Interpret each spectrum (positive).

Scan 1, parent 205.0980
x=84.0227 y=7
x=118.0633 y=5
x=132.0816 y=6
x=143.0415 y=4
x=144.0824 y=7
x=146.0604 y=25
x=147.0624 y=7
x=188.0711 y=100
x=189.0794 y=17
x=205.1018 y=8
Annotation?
Composition C11H13N2O2+; not identified further. Eluted at 77 s.
Peak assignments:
118.0633 = C8H8N+
132.0816 = C9H10N+
144.0824 = C10H10N+
146.0604 = C9H8NO+
188.0711 = C11H10NO2+

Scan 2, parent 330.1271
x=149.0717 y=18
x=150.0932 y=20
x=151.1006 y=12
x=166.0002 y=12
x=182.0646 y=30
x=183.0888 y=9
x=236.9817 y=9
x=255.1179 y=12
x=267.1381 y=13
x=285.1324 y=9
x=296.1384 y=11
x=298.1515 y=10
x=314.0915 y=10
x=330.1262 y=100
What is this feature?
[M+H]+ of C17H19N3O2S: Ufiprazole, COc1ccc2nc(SCc3ncc(C)c(OC)c3C)[nH]c2c1, or an isomer much like it. Likely class: Benzimidazoles. Eluted at 175 s.
Chance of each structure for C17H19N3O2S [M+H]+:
Ufiprazole, COc1ccc2nc(SCc3ncc(C)c(OC)c3C)[nH]c2c1, p=0.45
not listed, p=0.55
Peak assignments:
149.0717 = C8H9N2O+
182.0646 = C9H12NOS+
296.1384 = C17H18N3O2+
298.1515 = C17H20N3O2+
330.1262 = C17H20N3O2S+ (precursor)

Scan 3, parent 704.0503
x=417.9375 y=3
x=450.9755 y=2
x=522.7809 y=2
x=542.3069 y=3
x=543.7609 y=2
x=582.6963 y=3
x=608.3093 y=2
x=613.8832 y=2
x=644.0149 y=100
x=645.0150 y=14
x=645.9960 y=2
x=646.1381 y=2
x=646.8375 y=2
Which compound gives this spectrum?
Formula C18H20F3N3O23 ([M+H]+), rings plus double bonds: 9. No structure assigned. Eluted at 93 s.
Peak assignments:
645.0150 = C16H16F3N2O22+

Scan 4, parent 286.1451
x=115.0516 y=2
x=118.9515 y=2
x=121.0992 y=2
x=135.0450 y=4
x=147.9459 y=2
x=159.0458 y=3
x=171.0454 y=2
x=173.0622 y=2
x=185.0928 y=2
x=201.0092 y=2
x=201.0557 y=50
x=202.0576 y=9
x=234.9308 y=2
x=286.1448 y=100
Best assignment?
Composition C17H20NO3+; not identified further. Eluted at 236 s.
Peak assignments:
135.0450 = C8H7O2+
159.0458 = C10H7O2+
201.0557 = C12H9O3+
286.1448 = C17H20NO3+ (precursor)

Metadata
Species: Homo sapiens
MS platform: maXis
Preparation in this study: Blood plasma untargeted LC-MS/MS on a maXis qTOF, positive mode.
This injection: time: 300 min after dosing; treatment: probe drugs (omeprazole, dextromethorphan, caffeine, midazolam); material: blood plasma; method: LC-MS/MS positive mode maXis; clinical group: before antibiotics
Dataset: INN - Drug Metabolism Blood
Accession: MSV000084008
